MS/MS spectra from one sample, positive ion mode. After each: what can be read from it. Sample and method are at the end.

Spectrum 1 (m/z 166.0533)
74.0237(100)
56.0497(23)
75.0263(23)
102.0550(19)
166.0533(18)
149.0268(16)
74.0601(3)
[M+H]+, C5H11NO3S, CS(=O)CCC(N)C(=O)O, Methionine sulfoxide [level 2]. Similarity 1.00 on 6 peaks. Retention time: 80 s.
Peaks:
- 56.0497: C3H6N+
- 74.0237: C2H4NO2+ (C3H8OS lost)
- 74.0601: C3H8NO+ (C2H4O2S lost)
- 102.0550: C4H8NO2+ (piece *CCC(N)C(=O)O)
- 149.0268: C5H9O3S+ (NH3 lost)
- 166.0533: C5H12NO3S+ precursor

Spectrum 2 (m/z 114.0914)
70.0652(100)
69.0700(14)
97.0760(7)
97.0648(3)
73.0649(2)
Ion C6H12NO+, likely [M+H]+ of C6H11NO; structure open. Estimated probability 1.00. Retention time: 83 s.
Peaks:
- 69.0700: C5H9+ (CH3NO lost)
- 70.0652: C4H8N+ (C2H4O lost)

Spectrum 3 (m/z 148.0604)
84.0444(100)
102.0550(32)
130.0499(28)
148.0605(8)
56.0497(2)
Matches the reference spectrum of glutamic acid. Formula C5H9NO4, ion [M+H]+, structure NC(CCC(=O)O)C(=O)O. Retention time: 87 s.
Peaks:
- 56.0497: C3H6N+ (C2H4O4 lost)
- 84.0444: C4H6NO+ (CH2O2 + H2O lost)
- 102.0550: C4H8NO2+ (CH2O2 lost)
- 130.0499: C5H8NO3+ (H2O lost)
- 148.0605: C5H10NO4+ precursor

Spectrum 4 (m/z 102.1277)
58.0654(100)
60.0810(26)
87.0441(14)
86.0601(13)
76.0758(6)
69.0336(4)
Ion formula C6H16N+; adduct and structure open. Estimated probability 0.97. Retention time: 87 s.
Peaks:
- 58.0654: C3H8N+ (C3H8 lost)
- 60.0810: C3H10N+ (C3H6 lost)

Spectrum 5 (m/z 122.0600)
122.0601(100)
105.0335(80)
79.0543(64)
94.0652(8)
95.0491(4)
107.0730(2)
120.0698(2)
Ion formula C7H8NO+; adduct and structure open. Estimated probability 1.00. Retention time: 88 s.
Peaks:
- 79.0543: C6H7+ (HNCO lost)
- 94.0652: C6H8N+ (CO lost)
- 95.0491: C6H7O+ (HCN lost)
- 105.0335: C7H5O+ (NH3 lost)
- 122.0601: C7H8NO+ precursor

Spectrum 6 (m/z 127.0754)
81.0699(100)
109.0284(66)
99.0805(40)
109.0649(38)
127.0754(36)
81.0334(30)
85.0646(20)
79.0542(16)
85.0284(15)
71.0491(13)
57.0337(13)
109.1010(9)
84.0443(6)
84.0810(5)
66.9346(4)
Ion C7H11O2+, likely [M+H]+ of C7H10O2; structure open. Estimated probability 0.97. Retention time: 88 s.
Peaks:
- 57.0337: C3H5O+ (C4H6O lost)
- 71.0491: C4H7O+ (C3H4O lost)
- 79.0542: C6H7+ (CH4O2 lost)
- 81.0334: C5H5O+ (C2H6O lost)
- 81.0699: C6H9+ (CH2O2 lost)
- 85.0284: C4H5O2+ (C3H6 lost)
- 85.0646: C5H9O+ (C2H2O lost)
- 99.0805: C6H11O+ (CO lost)
- 109.0649: C7H9O+ (H2O lost)
- 127.0754: C7H11O2+ precursor
Candidates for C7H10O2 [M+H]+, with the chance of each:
- CC1CC(C)C(=O)C1=O (0.09)
- 2-oxohept-3-enal, CCCC=CC(=O)C=O (0.07)
- 4-propyl-2H-furan-5-one, CCCC1=CCOC1=O (0.06)
- 6-hydroxy-2-methylhexa-2,4-dienal, CC(C=O)=CC=CCO (0.04)
- not listed (0.74)

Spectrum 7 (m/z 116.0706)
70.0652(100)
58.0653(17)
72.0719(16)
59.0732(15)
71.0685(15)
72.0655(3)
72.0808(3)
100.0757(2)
Ion formula C5H10NO2+; adduct and structure open. Possibly formed in the source. Estimated probability 1.00. Retention time: 91 s.
Peaks:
- 58.0653: C3H8N+ (C2H2O2 lost)
- 70.0652: C4H8N+ (CH2O2 lost)

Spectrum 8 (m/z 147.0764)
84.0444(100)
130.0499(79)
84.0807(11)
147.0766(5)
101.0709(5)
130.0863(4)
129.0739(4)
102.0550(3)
Putatively Glutamine (C5H10N2O3, [M+H]+): C(N)(=O)CCC(N)C(=O)O. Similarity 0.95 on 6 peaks. Retention time: 94 s.
Peaks:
- 84.0444: C4H6NO+ (CH5NO2 lost)
- 101.0709: C4H9N2O+ (CH2O2 lost)
- 102.0550: C4H8NO2+ (CH3NO lost)
- 130.0499: C5H8NO3+ (NH3 lost)
- 147.0766: C5H11N2O3+ precursor

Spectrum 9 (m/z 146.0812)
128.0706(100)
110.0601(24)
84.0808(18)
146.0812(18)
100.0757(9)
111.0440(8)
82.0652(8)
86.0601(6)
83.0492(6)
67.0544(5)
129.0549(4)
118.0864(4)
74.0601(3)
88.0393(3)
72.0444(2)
Ion C6H12NO3+, likely [M+H]+ of C6H11NO3; structure open. Estimated probability 0.84. Retention time: 94 s.
Peaks:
- 67.0544: C5H7+ (CH5NO3 lost)
- 82.0652: C5H8N+ (CH2O2 + H2O lost)
- 83.0492: C5H7O+ (CH5NO2 lost)
- 84.0808: C5H10N+ (CH2O3 lost)
- 86.0601: C4H8NO+ (C2H4O2 lost)
- 100.0757: C5H10NO+ (CH2O2 lost)
- 110.0601: C6H8NO+ (2 H2O lost)
- 111.0440: C6H7O2+ (H2O + NH3 lost)
- 128.0706: C6H10NO2+ (H2O lost)
- 129.0549: C6H9O3+ (NH3 lost)
- 146.0812: C6H12NO3+ precursor

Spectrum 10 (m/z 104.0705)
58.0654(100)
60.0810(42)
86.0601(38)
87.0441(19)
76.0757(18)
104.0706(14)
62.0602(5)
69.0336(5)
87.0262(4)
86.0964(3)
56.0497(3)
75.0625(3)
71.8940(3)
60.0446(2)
Ion C4H10NO2+, likely [M+H]+ of C4H9NO2; structure open. Estimated probability 0.73. Retention time: 96 s.
Peaks:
- 58.0654: C3H8N+ (CH2O2 lost)
- 60.0810: C3H10N+ (CO2 lost)
- 62.0602: C2H8NO+ (C2H2O lost)
- 69.0336: C4H5O+ (H2O + NH3 lost)
- 76.0757: C3H10NO+ (CO lost)
- 86.0601: C4H8NO+ (H2O lost)
- 87.0441: C4H7O2+ (NH3 lost)
- 104.0706: C4H10NO2+ precursor

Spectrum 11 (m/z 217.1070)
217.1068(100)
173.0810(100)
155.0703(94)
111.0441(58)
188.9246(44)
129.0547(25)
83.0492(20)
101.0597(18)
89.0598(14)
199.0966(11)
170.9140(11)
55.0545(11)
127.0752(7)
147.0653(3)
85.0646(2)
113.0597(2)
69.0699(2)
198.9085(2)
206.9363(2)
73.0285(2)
Ion formula C10H17O5+; adduct and structure open. Estimated probability 0.99. Retention time: 96 s.
Peaks:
- 55.0545: C4H7+
- 83.0492: C5H7O+
- 89.0598: C4H9O2+
- 101.0597: C5H9O2+
- 111.0441: C6H7O2+
- 127.0752: C7H11O2+ (C3H6O3 lost)
- 129.0547: C6H9O3+ (C4H8O2 lost)
- 155.0703: C8H11O3+ (C2H6O2 lost)
- 173.0810: C8H13O4+ (C2H4O lost)
- 199.0966: C10H15O4+ (H2O lost)
- 217.1068: C10H17O5+ precursor

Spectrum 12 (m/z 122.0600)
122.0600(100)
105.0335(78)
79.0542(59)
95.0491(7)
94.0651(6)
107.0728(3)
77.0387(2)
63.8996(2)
Ion formula C7H8NO+; adduct and structure open. Estimated probability 1.00. Retention time: 100 s.
Peaks:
- 79.0542: C6H7+ (HNCO lost)
- 94.0651: C6H8N+ (CO lost)
- 95.0491: C6H7O+ (HCN lost)
- 105.0335: C7H5O+ (NH3 lost)
- 122.0600: C7H8NO+ precursor

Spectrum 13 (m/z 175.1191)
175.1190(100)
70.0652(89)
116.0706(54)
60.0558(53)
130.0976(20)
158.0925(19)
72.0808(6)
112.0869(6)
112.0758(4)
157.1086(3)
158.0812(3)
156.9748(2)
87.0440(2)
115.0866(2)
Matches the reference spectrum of Arginine. Formula C6H14N4O2, ion [M+H]+, structure N=C(N)NCCCC(N)C(=O)O. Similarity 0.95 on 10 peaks. Retention time: 102 s.
Peaks:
- 70.0652: C4H8N+
- 72.0808: C4H10N+
- 112.0869: C5H10N3+ (CH5NO2 lost)
- 115.0866: C5H11N2O+ (CH4N2O lost)
- 116.0706: C5H10NO2+ (piece *CCCC(N)C(=O)O)
- 130.0976: C5H12N3O+ (CH3NO lost)
- 157.1086: C6H13N4O+ (H2O lost)
- 158.0925: C6H12N3O2+ (NH3 lost)
- 175.1190: C6H15N4O2+ precursor

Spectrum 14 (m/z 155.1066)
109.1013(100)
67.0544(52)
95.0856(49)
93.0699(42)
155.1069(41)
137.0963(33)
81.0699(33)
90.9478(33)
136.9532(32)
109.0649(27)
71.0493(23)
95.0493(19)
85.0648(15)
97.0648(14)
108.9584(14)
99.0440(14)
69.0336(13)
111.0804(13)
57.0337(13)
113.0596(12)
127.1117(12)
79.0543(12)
Ion C9H15O2+, likely [M+H]+ of C9H14O2; structure open. Estimated probability 0.80. Retention time: 103 s.
Peaks:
- 57.0337: C3H5O+ (C6H10O lost)
- 67.0544: C5H7+ (C4H8O2 lost)
- 69.0336: C4H5O+ (C5H10O lost)
- 71.0493: C4H7O+ (C5H8O lost)
- 79.0543: C6H7+ (C3H8O2 lost)
- 81.0699: C6H9+ (C3H6O2 lost)
- 85.0648: C5H9O+ (C4H6O lost)
- 93.0699: C7H9+ (C2H6O2 lost)
- 95.0493: C6H7O+ (C3H8O lost)
- 95.0856: C7H11+ (C2H4O2 lost)
- 97.0648: C6H9O+ (C3H6O lost)
- 99.0440: C5H7O2+ (C4H8 lost)
- 109.0649: C7H9O+ (C2H6O lost)
- 109.1013: C8H13+ (CH2O2 lost)
- 111.0804: C7H11O+ (C2H4O lost)
- 113.0596: C6H9O2+ (C3H6 lost)
- 127.1117: C8H15O+ (CO lost)
- 137.0963: C9H13O+ (H2O lost)
- 155.1069: C9H15O2+ precursor
Candidates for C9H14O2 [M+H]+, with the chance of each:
- 5-pent-1-enyloxolan-2-one, CCCC=CC1CCC(=O)O1 (0.10)
- not listed (0.90)

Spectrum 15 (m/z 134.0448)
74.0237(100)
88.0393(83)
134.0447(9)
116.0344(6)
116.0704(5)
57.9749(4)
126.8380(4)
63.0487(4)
C4H7NO4, seen as [M+H]+; assigned to Aspartic acid, NC(CC(=O)O)C(=O)O. Likely class: Carboxylic acids and derivatives. Estimated probability 0.97. Retention time: 104 s.
Peaks:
- 74.0237: C2H4NO2+ (C2H4O2 lost)
- 88.0393: C3H6NO2+ (CH2O2 lost)
- 116.0344: C4H6NO3+ (H2O lost)
- 134.0447: C4H8NO4+ precursor
Candidates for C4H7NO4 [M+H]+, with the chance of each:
- Aspartic acid, NC(CC(=O)O)C(=O)O (0.97)
- not listed (0.03)

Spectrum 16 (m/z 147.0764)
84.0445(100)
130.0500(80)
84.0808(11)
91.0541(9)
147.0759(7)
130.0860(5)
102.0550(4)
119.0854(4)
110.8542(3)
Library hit: Glutamine; C5H10N2O3; [M+H]+; NC(=O)CCC(N)C(=O)O. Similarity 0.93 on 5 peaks. Retention time: 106 s.
Peaks:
- 84.0445: C4H6NO+ (CH5NO2 lost)
- 102.0550: C4H8NO2+ (CH3NO lost)
- 130.0500: C5H8NO3+ (NH3 lost)
- 147.0759: C5H11N2O3+ precursor

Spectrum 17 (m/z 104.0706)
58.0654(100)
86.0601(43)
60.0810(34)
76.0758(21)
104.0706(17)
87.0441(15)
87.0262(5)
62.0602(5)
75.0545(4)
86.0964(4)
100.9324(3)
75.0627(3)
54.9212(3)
Ion C4H10NO2+, likely [M+H]+ of C4H9NO2; structure open. Estimated probability 0.74. Retention time: 107 s.
Peaks:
- 58.0654: C3H8N+ (CH2O2 lost)
- 60.0810: C3H10N+ (CO2 lost)
- 62.0602: C2H8NO+ (C2H2O lost)
- 76.0758: C3H10NO+ (CO lost)
- 86.0601: C4H8NO+ (H2O lost)
- 87.0441: C4H7O2+ (NH3 lost)
- 104.0706: C4H10NO2+ precursor

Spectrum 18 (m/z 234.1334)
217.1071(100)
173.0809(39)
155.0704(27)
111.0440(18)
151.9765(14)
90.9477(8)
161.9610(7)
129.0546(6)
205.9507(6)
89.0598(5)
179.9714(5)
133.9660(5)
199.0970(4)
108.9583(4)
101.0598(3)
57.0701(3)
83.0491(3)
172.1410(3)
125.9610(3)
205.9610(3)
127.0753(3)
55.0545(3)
Ion formula C10H20NO5+; adduct and structure open. Estimated probability 1.00. Retention time: 108 s.
Peaks:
- 89.0598: C4H9O2+
- 111.0440: C6H7O2+
- 129.0546: C6H9O3+
- 155.0704: C8H11O3+ (C2H9NO2 lost)
- 173.0809: C8H13O4+ (C2H7NO lost)
- 199.0970: C10H15O4+ (H2O + NH3 lost)
- 217.1071: C10H17O5+ (NH3 lost)

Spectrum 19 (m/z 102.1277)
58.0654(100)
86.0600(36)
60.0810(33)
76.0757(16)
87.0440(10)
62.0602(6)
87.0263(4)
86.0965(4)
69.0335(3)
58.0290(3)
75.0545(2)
Ion formula C6H16N+; adduct and structure open. Estimated probability 0.97. Retention time: 108 s.
Peaks:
- 58.0654: C3H8N+ (C3H8 lost)
- 60.0810: C3H10N+ (C3H6 lost)

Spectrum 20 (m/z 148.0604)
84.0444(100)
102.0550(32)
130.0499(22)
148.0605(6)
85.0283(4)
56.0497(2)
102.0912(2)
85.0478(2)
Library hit: glutamic acid; C5H9NO4; [M+H]+; NC(CCC(=O)O)C(=O)O. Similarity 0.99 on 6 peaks. Retention time: 109 s.
Peaks:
- 56.0497: C3H6N+ (C2H4O4 lost)
- 84.0444: C4H6NO+ (CH2O2 + H2O lost)
- 85.0283: C4H5O2+ (CH5NO2 lost)
- 102.0550: C4H8NO2+ (CH2O2 lost)
- 130.0499: C5H8NO3+ (H2O lost)
- 148.0605: C5H10NO4+ precursor

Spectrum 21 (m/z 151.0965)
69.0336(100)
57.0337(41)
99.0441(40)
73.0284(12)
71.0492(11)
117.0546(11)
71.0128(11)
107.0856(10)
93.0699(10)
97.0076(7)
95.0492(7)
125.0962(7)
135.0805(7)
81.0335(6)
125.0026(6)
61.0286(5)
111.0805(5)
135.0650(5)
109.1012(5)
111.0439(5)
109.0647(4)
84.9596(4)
Ion C6H15O4+, likely [M+H]+ of C6H14O4; structure open. Estimated probability 0.80. Retention time: 110 s.
Peaks:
- 57.0337: C3H5O+ (C3H10O3 lost)
- 61.0286: C2H5O2+ (C4H10O2 lost)
- 69.0336: C4H5O+ (C2H10O3 lost)
- 71.0128: C3H3O2+ (C3H12O2 lost)
- 71.0492: C4H7O+ (C2H8O3 lost)
- 73.0284: C3H5O2+ (C3H10O2 lost)
- 81.0335: C5H5O+ (CH10O3 lost)
- 99.0441: C5H7O2+ (CH8O2 lost)
- 117.0546: C5H9O3+ (CH6O lost)
- 135.0650: C5H11O4+ (CH4 lost)

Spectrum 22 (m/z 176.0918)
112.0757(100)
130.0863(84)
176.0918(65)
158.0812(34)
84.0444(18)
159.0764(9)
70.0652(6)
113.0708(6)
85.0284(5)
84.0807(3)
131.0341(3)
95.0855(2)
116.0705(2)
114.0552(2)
C7H13NO4, [M+H]+, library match (level 2). SMILES CCNC(CCC(=O)O)C(=O)O. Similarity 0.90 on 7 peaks. Retention time: 110 s.
Peaks:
- 84.0444: C4H6NO+ (C3H8O3 lost)
- 84.0807: C5H10N+ (C2H4O4 lost)
- 85.0284: C4H5O2+ (C3H9NO2 lost)
- 112.0757: C6H10NO+ (CH2O2 + H2O lost)
- 130.0863: C6H12NO2+ (CH2O2 lost)
- 131.0341: C5H7O4+ (C2H7N lost)
- 158.0812: C7H12NO3+ (H2O lost)
- 176.0918: C7H14NO4+ precursor

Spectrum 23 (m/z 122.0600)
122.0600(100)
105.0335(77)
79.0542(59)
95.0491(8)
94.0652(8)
Ion C7H8NO+, likely [M+H]+ of C7H7NO; structure open. Estimated probability 0.98. Retention time: 112 s.
Peaks:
- 79.0542: C6H7+ (HNCO lost)
- 94.0652: C6H8N+ (CO lost)
- 95.0491: C6H7O+ (HCN lost)
- 105.0335: C7H5O+ (NH3 lost)
- 122.0600: C7H8NO+ precursor
Candidates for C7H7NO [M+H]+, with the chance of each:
- Benzamide, NC(=O)c1ccccc1 (0.44)
- not listed (0.56)

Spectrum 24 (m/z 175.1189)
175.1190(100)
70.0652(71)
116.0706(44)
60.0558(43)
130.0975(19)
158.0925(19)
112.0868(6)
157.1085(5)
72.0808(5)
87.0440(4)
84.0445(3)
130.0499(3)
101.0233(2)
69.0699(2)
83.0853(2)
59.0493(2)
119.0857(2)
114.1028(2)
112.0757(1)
C6H14N4O2, seen as [M+H]+. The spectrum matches Arginine, N=C(N)NCCCC(N)C(=O)O (MSI level 2). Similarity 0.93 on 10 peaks. Retention time: 113 s.
Peaks:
- 70.0652: C4H8N+
- 72.0808: C4H10N+
- 112.0868: C5H10N3+ (CH5NO2 lost)
- 114.1028: C5H12N3+ (CH3NO2 lost)
- 116.0706: C5H10NO2+ (piece *CCCC(N)C(=O)O)
- 130.0975: C5H12N3O+ (CH3NO lost)
- 157.1085: C6H13N4O+ (H2O lost)
- 158.0925: C6H12N3O2+ (NH3 lost)
- 175.1190: C6H15N4O2+ precursor

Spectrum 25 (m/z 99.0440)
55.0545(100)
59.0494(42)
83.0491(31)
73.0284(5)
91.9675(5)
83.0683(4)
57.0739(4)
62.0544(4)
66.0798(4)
Ion formula C5H7O2+; adduct and structure open. Estimated probability 0.99. Retention time: 113 s.
Peaks:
- 55.0545: C4H7+ (CO2 lost)
- 73.0284: C3H5O2+ (C2H2 lost)

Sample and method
Instrument: Q Exactive HF
Preparation in this study: Reverse phase Acquity HSS T3 column (2.1 x 150 mm, 1.8 um); A water with 0.1% formic acid, B methanol; Q Exactive HF, data dependent MS/MS, positive mode.
Sample metadata: run type: pooled QC; method: reverse phase, positive mode, data dependent acquisition, Q Exactive HF
Study: Komagataella phaffii metabolites RP MeOH
